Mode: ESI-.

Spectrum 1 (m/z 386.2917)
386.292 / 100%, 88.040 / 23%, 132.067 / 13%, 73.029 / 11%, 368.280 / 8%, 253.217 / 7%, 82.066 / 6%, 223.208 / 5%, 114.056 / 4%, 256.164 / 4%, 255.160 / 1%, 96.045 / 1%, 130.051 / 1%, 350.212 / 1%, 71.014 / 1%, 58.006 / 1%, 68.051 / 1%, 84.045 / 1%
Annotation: Ion formula C21H40NO5-; adduct and structure open. Energy setting: 27.5.
Annotated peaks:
  m/z 71.014 C3H3O2-
  m/z 73.029 C3H5O2-
  m/z 82.066 C5H8N-
  m/z 88.040 C3H6NO2-
  m/z 96.045 C5H6NO-
  m/z 114.056 C5H8NO2-
  m/z 130.051 C5H8NO3-
  m/z 132.067 C5H10NO3-
  m/z 223.208 C15H27O-
  m/z 253.217 C16H29O2-
  m/z 255.160 C14H23O4-
  m/z 368.280 C21H38NO4- loss of H2O
  m/z 386.292 C21H40NO5- precursor

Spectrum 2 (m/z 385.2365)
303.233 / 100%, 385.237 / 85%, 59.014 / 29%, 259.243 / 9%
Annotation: Not annotated. Energy setting: 27.5.

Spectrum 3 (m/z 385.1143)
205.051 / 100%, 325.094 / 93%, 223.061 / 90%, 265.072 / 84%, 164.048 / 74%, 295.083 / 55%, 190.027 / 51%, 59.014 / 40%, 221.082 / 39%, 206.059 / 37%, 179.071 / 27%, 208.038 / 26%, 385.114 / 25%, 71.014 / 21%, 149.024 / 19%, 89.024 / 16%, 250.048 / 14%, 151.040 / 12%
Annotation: Ion formula C17H21O10-; adduct and structure open. Energy setting: 27.5.
Annotated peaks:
  m/z 59.014 C2H3O2-
  m/z 71.014 C3H3O2-
  m/z 89.024 C3H5O3-
  m/z 149.024 C8H5O3-
  m/z 151.040 C8H7O3-
  m/z 164.048 C9H8O3-•
  m/z 179.071 C10H11O3-
  m/z 190.027 C10H6O4-•
  m/z 205.051 C11H9O4-
  m/z 206.059 C11H10O4-•
  m/z 208.038 C10H8O5-•
  m/z 221.082 C12H13O4-
  m/z 223.061 C11H11O5-
  m/z 250.048 C12H10O6-•
  m/z 265.072 C13H13O6-
  m/z 295.083 C14H15O7- loss of C3H6O3
  m/z 325.094 C15H17O8- loss of C2H4O2
  m/z 385.114 C17H21O10- precursor

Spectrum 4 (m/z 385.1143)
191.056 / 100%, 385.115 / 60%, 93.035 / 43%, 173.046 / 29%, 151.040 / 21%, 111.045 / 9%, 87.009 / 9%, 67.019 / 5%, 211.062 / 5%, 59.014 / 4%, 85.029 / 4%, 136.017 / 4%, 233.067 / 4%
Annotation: Ion formula C17H21O10-; adduct and structure open. Likely class: Organooxygen compounds. Energy setting: 27.5.
Annotated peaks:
  m/z 59.014 C2H3O2-
  m/z 67.019 C4H3O-
  m/z 87.009 C3H3O3-
  m/z 93.035 C6H5O-
  m/z 111.045 C6H7O2-
  m/z 151.040 C8H7O3-
  m/z 173.046 C7H9O5-
  m/z 191.056 C7H11O6-
  m/z 211.062 C10H11O5-
  m/z 385.115 C17H21O10- precursor

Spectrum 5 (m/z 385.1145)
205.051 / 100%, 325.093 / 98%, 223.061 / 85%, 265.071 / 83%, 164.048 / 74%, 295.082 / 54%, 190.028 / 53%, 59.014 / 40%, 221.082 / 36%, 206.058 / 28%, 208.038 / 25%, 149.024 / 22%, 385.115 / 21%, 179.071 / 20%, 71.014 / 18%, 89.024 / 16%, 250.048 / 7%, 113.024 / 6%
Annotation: Ion formula C17H21O10-; adduct and structure open. Energy setting: 27.5.
Annotated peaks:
  m/z 59.014 C2H3O2-
  m/z 71.014 C3H3O2-
  m/z 89.024 C3H5O3-
  m/z 113.024 C5H5O3-
  m/z 149.024 C8H5O3-
  m/z 164.048 C9H8O3-•
  m/z 179.071 C10H11O3-
  m/z 190.028 C10H6O4-•
  m/z 205.051 C11H9O4-
  m/z 206.058 C11H10O4-•
  m/z 208.038 C10H8O5-•
  m/z 221.082 C12H13O4-
  m/z 223.061 C11H11O5-
  m/z 265.071 C13H13O6-
  m/z 295.082 C14H15O7- loss of C3H6O3
  m/z 325.093 C15H17O8- loss of C2H4O2
  m/z 385.115 C17H21O10- precursor

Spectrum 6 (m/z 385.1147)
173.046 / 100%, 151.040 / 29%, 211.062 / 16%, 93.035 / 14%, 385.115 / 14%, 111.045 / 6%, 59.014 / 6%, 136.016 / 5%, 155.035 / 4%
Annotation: Ion formula C17H21O10-; adduct and structure open. Energy setting: 27.5.
Annotated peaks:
  m/z 59.014 C2H3O2-
  m/z 93.035 C6H5O-
  m/z 111.045 C6H7O2-
  m/z 151.040 C8H7O3-
  m/z 173.046 C7H9O5-
  m/z 211.062 C10H11O5-
  m/z 385.115 C17H21O10- precursor

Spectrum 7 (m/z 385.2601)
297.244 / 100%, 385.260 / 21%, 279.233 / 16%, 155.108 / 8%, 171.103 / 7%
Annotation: Ion formula C21H37O6-; adduct and structure open. Likely class: Fatty Acyls. Energy setting: 27.5.
Annotated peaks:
  m/z 155.108 C9H15O2-
  m/z 171.103 C9H15O3-
  m/z 279.233 C18H31O2-
  m/z 297.244 C18H33O3- loss of C3H4O3
  m/z 385.260 C21H37O6- precursor

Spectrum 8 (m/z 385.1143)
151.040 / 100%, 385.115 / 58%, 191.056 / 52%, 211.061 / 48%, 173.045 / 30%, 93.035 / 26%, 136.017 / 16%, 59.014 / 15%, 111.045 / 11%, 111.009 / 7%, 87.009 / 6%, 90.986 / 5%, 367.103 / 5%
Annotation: Ion formula C17H21O10-; adduct and structure open. Energy setting: 27.5.
Annotated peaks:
  m/z 59.014 C2H3O2-
  m/z 87.009 C3H3O3-
  m/z 93.035 C6H5O-
  m/z 111.009 C5H3O3-
  m/z 111.045 C6H7O2-
  m/z 136.017 C7H4O3-•
  m/z 151.040 C8H7O3-
  m/z 173.045 C7H9O5-
  m/z 191.056 C7H11O6-
  m/z 211.061 C10H11O5-
  m/z 367.103 C17H19O9- loss of H2O
  m/z 385.115 C17H21O10- precursor

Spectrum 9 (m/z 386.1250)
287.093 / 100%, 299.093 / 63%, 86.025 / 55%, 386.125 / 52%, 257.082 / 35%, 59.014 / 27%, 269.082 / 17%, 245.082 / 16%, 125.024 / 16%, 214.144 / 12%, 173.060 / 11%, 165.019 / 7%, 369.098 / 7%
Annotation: Precursor ion composition C20H20NO7-; no structure assigned. Energy setting: 27.5.
Annotated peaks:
  m/z 59.014 C2H3O2-
  m/z 86.025 C3H4NO2-
  m/z 125.024 C6H5O3-
  m/z 165.019 C8H5O4-
  m/z 173.060 C11H9O2-
  m/z 245.082 C14H13O4-
  m/z 257.082 C15H13O4-
  m/z 269.082 C16H13O4-
  m/z 287.093 C16H15O5- loss of C4H5NO2
  m/z 299.093 C17H15O5- loss of C3H5NO2
  m/z 369.098 C20H17O7- loss of NH3
  m/z 386.125 C20H20NO7- precursor

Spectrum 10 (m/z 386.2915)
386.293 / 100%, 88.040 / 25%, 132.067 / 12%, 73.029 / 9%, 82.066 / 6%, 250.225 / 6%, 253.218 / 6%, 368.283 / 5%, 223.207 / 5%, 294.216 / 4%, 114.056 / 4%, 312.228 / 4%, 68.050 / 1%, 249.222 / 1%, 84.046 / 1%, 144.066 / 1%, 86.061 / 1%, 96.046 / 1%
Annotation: Ion formula C21H40NO5-; adduct and structure open. Energy setting: 27.5.
Annotated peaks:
  m/z 68.050 C4H6N-
  m/z 73.029 C3H5O2-
  m/z 82.066 C5H8N-
  m/z 84.046 C4H6NO-
  m/z 88.040 C3H6NO2-
  m/z 114.056 C5H8NO2-
  m/z 132.067 C5H10NO3-
  m/z 144.066 C6H10NO3-
  m/z 223.207 C15H27O-
  m/z 249.222 C17H29O-
  m/z 253.218 C16H29O2-
  m/z 386.293 C21H40NO5- precursor

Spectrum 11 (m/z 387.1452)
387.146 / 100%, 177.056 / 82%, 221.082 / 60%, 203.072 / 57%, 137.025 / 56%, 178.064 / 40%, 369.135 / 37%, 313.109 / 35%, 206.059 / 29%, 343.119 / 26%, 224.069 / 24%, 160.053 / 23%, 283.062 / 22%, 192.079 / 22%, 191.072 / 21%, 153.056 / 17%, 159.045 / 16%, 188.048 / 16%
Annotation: Ion formula C21H23O7-; adduct and structure open. Energy setting: 27.5.
Annotated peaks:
  m/z 137.025 C7H5O3-
  m/z 153.056 C8H9O3-
  m/z 159.045 C10H7O2-
  m/z 160.053 C10H8O2-•
  m/z 177.056 C10H9O3-
  m/z 178.064 C10H10O3-•
  m/z 188.048 C11H8O3-•
  m/z 191.072 C11H11O3-
  m/z 192.079 C11H12O3-•
  m/z 203.072 C12H11O3-
  m/z 206.059 C11H10O4-•
  m/z 221.082 C12H13O4-
  m/z 224.069 C11H12O5-•
  m/z 283.062 C16H11O5-
  m/z 313.109 C18H17O5- loss of C3H6O2
  m/z 343.119 C19H19O6- loss of C2H4O
  m/z 369.135 C21H21O6- loss of H2O
  m/z 387.146 C21H23O7- precursor

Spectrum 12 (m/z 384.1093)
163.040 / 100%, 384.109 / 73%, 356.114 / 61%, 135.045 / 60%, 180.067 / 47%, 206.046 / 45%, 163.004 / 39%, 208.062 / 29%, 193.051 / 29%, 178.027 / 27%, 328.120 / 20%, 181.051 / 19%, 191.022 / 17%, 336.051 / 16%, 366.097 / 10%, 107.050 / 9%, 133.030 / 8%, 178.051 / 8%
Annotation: Ion formula C20H18NO7-; adduct and structure open. Energy setting: 27.5.
Annotated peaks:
  m/z 107.050 C7H7O-
  m/z 133.030 C8H5O2-
  m/z 135.045 C8H7O2-
  m/z 163.040 C9H7O3-
  m/z 178.027 C9H6O4-•
  m/z 178.051 C9H8NO3-
  m/z 180.067 C9H10NO3-
  m/z 181.051 C9H9O4-
  m/z 191.022 C9H5NO4-•
  m/z 193.051 C10H9O4-
  m/z 206.046 C10H8NO4-
  m/z 208.062 C10H10NO4-
  m/z 328.120 C18H18NO5- loss of C2O2
  m/z 336.051 C18H10NO6- loss of C2H8O
  m/z 356.114 C19H18NO6- loss of CO
  m/z 366.097 C20H16NO6- loss of H2O
  m/z 384.109 C20H18NO7- precursor

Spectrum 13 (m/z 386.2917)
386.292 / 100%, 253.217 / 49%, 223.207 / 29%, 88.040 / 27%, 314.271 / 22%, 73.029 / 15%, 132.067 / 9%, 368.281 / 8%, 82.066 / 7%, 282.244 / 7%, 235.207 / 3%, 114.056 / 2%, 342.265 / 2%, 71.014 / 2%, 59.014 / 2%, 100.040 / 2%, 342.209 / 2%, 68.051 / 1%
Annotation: Likely formula C21H41NO5 ([M-H]-, ion C21H40NO5-). Energy setting: 27.5.
Annotated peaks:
  m/z 59.014 C2H3O2-
  m/z 71.014 C3H3O2-
  m/z 73.029 C3H5O2-
  m/z 82.066 C5H8N-
  m/z 88.040 C3H6NO2-
  m/z 100.040 C4H6NO2-
  m/z 114.056 C5H8NO2-
  m/z 132.067 C5H10NO3-
  m/z 223.207 C15H27O-
  m/z 235.207 C16H27O-
  m/z 253.217 C16H29O2-
  m/z 282.244 C17H32NO2-
  m/z 314.271 C18H36NO3- loss of C3H4O2
  m/z 342.265 C19H36NO4- loss of C2H4O
  m/z 368.281 C21H38NO4- loss of H2O
  m/z 386.292 C21H40NO5- precursor

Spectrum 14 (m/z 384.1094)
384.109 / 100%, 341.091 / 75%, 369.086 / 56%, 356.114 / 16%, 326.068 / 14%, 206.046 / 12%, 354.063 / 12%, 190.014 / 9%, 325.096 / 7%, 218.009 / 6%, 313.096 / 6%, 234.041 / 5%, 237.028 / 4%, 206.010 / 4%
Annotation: Ion formula C20H18NO7-; adduct and structure open. Energy setting: 27.5.
Annotated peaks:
  m/z 206.046 C10H8NO4-
  m/z 234.041 C11H8NO5-
  m/z 326.068 C17H12NO6- loss of C3H6O
  m/z 341.091 C18H15NO6-•
  m/z 354.063 C18H12NO7- loss of C2H6
  m/z 356.114 C19H18NO6- loss of CO
  m/z 369.086 C19H15NO7-•
  m/z 384.109 C20H18NO7- precursor

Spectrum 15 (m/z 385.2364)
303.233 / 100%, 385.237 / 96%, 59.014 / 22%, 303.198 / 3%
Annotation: Unassigned. Energy setting: 27.5.

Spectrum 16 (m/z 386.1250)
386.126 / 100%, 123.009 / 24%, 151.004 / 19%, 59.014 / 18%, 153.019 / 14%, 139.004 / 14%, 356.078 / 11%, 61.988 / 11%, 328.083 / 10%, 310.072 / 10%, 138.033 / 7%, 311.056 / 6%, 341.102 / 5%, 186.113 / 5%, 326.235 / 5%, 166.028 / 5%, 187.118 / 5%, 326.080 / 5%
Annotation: Best ion formula, uncertain: C20H20NO7-. Energy setting: 27.5.
Annotated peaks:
  m/z 59.014 C2H3O2-
  m/z 138.033 C7H6O3-•
  m/z 153.019 C7H5O4-
  m/z 166.028 C8H6O4-•
  m/z 310.072 C17H12NO5- loss of C3H8O2
  m/z 311.056 C17H11O6- loss of C3H9NO
  m/z 326.080 C18H14O6-•
  m/z 328.083 C17H14NO6- loss of C3H6O
  m/z 341.102 C19H17O6- loss of CH3NO
  m/z 356.078 C18H14NO7- loss of C2H6
  m/z 386.126 C20H20NO7- precursor

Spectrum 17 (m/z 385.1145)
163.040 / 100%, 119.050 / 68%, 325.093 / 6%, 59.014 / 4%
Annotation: Ion formula C17H21O10-; adduct and structure open. Energy setting: 27.5.
Annotated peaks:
  m/z 119.050 C8H7O-
  m/z 163.040 C9H7O3-
  m/z 325.093 C15H17O8- loss of C2H4O2

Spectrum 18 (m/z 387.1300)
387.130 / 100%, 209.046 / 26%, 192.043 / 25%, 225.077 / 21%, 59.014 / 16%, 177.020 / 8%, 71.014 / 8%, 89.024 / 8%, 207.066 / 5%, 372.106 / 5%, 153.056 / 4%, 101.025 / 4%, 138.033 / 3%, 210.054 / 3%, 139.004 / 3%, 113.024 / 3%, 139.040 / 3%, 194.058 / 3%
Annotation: Likely formula C17H24O10 ([M-H]-, ion C17H23O10-). Energy setting: 27.5.
Annotated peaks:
  m/z 59.014 C2H3O2-
  m/z 71.014 C3H3O2-
  m/z 89.024 C3H5O3-
  m/z 101.025 C4H5O3-
  m/z 113.024 C5H5O3-
  m/z 138.033 C7H6O3-•
  m/z 139.040 C7H7O3-
  m/z 153.056 C8H9O3-
  m/z 177.020 C9H5O4-
  m/z 192.043 C10H8O4-•
  m/z 194.058 C10H10O4-•
  m/z 207.066 C11H11O4-
  m/z 209.046 C10H9O5-
  m/z 210.054 C10H10O5-•
  m/z 225.077 C11H13O5-
  m/z 372.106 C16H20O10-•
  m/z 387.130 C17H23O10- precursor

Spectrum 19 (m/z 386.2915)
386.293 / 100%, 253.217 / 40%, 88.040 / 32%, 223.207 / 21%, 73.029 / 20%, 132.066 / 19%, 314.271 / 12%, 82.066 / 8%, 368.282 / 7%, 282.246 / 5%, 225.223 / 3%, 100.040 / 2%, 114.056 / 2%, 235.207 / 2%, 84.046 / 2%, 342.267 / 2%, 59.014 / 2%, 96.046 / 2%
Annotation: Ion formula C21H40NO5-; adduct and structure open. Energy setting: 27.5.
Annotated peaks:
  m/z 59.014 C2H3O2-
  m/z 73.029 C3H5O2-
  m/z 82.066 C5H8N-
  m/z 84.046 C4H6NO-
  m/z 88.040 C3H6NO2-
  m/z 96.046 C5H6NO-
  m/z 100.040 C4H6NO2-
  m/z 114.056 C5H8NO2-
  m/z 132.066 C5H10NO3-
  m/z 223.207 C15H27O-
  m/z 225.223 C15H29O-
  m/z 235.207 C16H27O-
  m/z 253.217 C16H29O2-
  m/z 314.271 C18H36NO3- loss of C3H4O2
  m/z 368.282 C21H38NO4- loss of H2O
  m/z 386.293 C21H40NO5- precursor

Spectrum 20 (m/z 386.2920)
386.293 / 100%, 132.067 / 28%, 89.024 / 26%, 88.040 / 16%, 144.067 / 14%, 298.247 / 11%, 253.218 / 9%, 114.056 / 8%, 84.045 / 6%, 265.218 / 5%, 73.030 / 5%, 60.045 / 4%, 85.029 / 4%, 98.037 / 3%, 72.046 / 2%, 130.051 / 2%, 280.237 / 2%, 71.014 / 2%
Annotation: Ion formula C21H40NO5-; adduct and structure open. Energy setting: 27.5.
Annotated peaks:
  m/z 60.045 C2H6NO-
  m/z 71.014 C3H3O2-
  m/z 72.046 C3H6NO-
  m/z 73.030 C3H5O2-
  m/z 84.045 C4H6NO-
  m/z 85.029 C4H5O2-
  m/z 88.040 C3H6NO2-
  m/z 89.024 C3H5O3-
  m/z 114.056 C5H8NO2-
  m/z 130.051 C5H8NO3-
  m/z 132.067 C5H10NO3-
  m/z 144.067 C6H10NO3-
  m/z 253.218 C16H29O2-
  m/z 265.218 C17H29O2-
  m/z 386.293 C21H40NO5- precursor

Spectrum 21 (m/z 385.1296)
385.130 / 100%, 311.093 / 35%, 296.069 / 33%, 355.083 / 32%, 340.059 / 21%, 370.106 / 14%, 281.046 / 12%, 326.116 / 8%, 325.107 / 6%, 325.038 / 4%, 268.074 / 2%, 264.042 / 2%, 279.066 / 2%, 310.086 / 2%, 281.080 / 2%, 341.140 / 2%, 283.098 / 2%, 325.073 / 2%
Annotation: Ion formula C21H21O7-; adduct and structure open. Energy setting: 27.5.
Annotated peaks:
  m/z 279.066 C17H11O4-
  m/z 281.046 C16H9O5-
  m/z 283.098 C17H15O4-
  m/z 296.069 C17H12O5-•
  m/z 311.093 C18H15O5- loss of C3H6O2
  m/z 325.073 C18H13O6- loss of C3H8O
  m/z 325.107 C19H17O5- loss of C2H4O2
  m/z 326.116 C19H18O5-•
  m/z 341.140 C20H21O5- loss of CO2
  m/z 355.083 C19H15O7- loss of C2H6
  m/z 370.106 C20H18O7-•
  m/z 385.130 C21H21O7- precursor

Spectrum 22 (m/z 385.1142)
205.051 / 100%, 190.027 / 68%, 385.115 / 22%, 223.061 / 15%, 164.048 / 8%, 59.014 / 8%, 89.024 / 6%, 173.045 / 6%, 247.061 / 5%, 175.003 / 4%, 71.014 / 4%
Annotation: Ion formula C17H21O10-; adduct and structure open. Likely class: Cinnamic acids and derivatives. Energy setting: 27.5.
Annotated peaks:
  m/z 59.014 C2H3O2-
  m/z 89.024 C3H5O3-
  m/z 173.045 C7H9O5-
  m/z 190.027 C10H6O4-•
  m/z 205.051 C11H9O4-
  m/z 223.061 C11H11O5-
  m/z 247.061 C13H11O5-
  m/z 385.115 C17H21O10- precursor

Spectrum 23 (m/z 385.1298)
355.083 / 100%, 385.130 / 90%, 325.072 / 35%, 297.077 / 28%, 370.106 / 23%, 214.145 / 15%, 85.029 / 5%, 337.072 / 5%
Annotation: Likely formula C21H22O7 ([M-H]-, ion C21H21O7-). Energy setting: 27.5.
Annotated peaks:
  m/z 85.029 C4H5O2-
  m/z 297.077 C17H13O5- loss of C4H8O2
  m/z 325.072 C18H13O6- loss of C3H8O
  m/z 337.072 C19H13O6- loss of C2H8O
  m/z 355.083 C19H15O7- loss of C2H6
  m/z 370.106 C20H18O7-•
  m/z 385.130 C21H21O7- precursor

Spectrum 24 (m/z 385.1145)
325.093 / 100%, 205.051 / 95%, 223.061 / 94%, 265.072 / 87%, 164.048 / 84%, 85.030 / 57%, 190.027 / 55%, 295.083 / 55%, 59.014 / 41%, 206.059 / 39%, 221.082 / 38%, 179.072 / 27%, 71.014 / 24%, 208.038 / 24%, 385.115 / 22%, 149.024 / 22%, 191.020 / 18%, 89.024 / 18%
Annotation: Ion formula C17H21O10-; adduct and structure open. Energy setting: 27.5.
Annotated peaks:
  m/z 59.014 C2H3O2-
  m/z 71.014 C3H3O2-
  m/z 85.030 C4H5O2-
  m/z 89.024 C3H5O3-
  m/z 149.024 C8H5O3-
  m/z 164.048 C9H8O3-•
  m/z 179.072 C10H11O3-
  m/z 190.027 C10H6O4-•
  m/z 191.020 C6H7O7-
  m/z 205.051 C11H9O4-
  m/z 206.059 C11H10O4-•
  m/z 208.038 C10H8O5-•
  m/z 221.082 C12H13O4-
  m/z 223.061 C11H11O5-
  m/z 265.072 C13H13O6-
  m/z 295.083 C14H15O7- loss of C3H6O3
  m/z 325.093 C15H17O8- loss of C2H4O2
  m/z 385.115 C17H21O10- precursor

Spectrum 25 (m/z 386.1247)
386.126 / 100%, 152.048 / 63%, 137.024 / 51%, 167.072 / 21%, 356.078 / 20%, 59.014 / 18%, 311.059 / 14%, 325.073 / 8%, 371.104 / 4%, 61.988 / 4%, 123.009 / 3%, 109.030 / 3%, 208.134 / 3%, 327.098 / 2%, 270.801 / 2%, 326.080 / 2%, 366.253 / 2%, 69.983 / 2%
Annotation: Best ion formula, uncertain: C20H20NO7-. Energy setting: 27.5.
Annotated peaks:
  m/z 59.014 C2H3O2-
  m/z 109.030 C6H5O2-
  m/z 137.024 C7H5O3-
  m/z 152.048 C8H8O3-•
  m/z 167.072 C9H11O3-
  m/z 325.073 C18H13O6- loss of C2H7NO
  m/z 356.078 C18H14NO7- loss of C2H6
  m/z 386.126 C20H20NO7- precursor

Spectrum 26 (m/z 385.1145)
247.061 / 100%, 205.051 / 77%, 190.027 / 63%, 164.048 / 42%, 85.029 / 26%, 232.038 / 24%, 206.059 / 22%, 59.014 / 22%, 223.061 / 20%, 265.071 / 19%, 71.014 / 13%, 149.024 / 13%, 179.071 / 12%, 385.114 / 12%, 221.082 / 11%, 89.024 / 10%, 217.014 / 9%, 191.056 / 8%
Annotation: Ion formula C17H21O10-; adduct and structure open. Likely class: Cinnamic acids and derivatives. Energy setting: 27.5.
Annotated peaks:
  m/z 59.014 C2H3O2-
  m/z 71.014 C3H3O2-
  m/z 85.029 C4H5O2-
  m/z 89.024 C3H5O3-
  m/z 149.024 C8H5O3-
  m/z 164.048 C9H8O3-•
  m/z 179.071 C10H11O3-
  m/z 190.027 C10H6O4-•
  m/z 191.056 C7H11O6-
  m/z 205.051 C11H9O4-
  m/z 206.059 C11H10O4-•
  m/z 221.082 C12H13O4-
  m/z 223.061 C11H11O5-
  m/z 232.038 C12H8O5-•
  m/z 247.061 C13H11O5-
  m/z 265.071 C13H13O6-
  m/z 385.114 C17H21O10- precursor

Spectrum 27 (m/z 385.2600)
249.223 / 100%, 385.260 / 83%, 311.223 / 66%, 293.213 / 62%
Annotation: Ion formula C21H37O6-; adduct and structure open. Energy setting: 27.5.
Annotated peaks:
  m/z 249.223 C17H29O-
  m/z 293.213 C18H29O3- loss of C3H8O3
  m/z 311.223 C18H31O4- loss of C3H6O2
  m/z 385.260 C21H37O6- precursor

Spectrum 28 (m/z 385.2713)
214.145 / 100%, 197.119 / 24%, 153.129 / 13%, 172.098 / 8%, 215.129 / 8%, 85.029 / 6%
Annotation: C20H37N2O5- fits the precursor and fragments; [M-H]- of C20H38N2O5. Structure not assigned. Energy setting: 27.5.
Annotated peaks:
  m/z 85.029 C4H5O2-
  m/z 153.129 C10H17O-
  m/z 172.098 C8H14NO3-
  m/z 197.119 C11H17O3-
  m/z 214.145 C11H20NO3-
  m/z 215.129 C11H19O4-

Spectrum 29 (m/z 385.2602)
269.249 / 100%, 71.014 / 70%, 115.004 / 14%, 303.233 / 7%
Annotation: Likely formula C21H38O6 ([M-H]-, ion C21H37O6-). Likely class: Fatty Acyls. Energy setting: 27.5.
Structure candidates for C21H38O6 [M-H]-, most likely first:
  CCCCCCCCCCCCCCCCC(=O)OC(CC(=O)O)C(=O)O (in silico), p=21%
  something else, p=79%
Annotated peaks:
  m/z 71.014 C3H3O2-
  m/z 115.004 C4H3O4-
  m/z 269.249 C17H33O2-
  m/z 303.233 C20H31O2- loss of CH6O4

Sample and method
Species named by the depositors: Coptis chinensis
Instrument: Q Exactive
Data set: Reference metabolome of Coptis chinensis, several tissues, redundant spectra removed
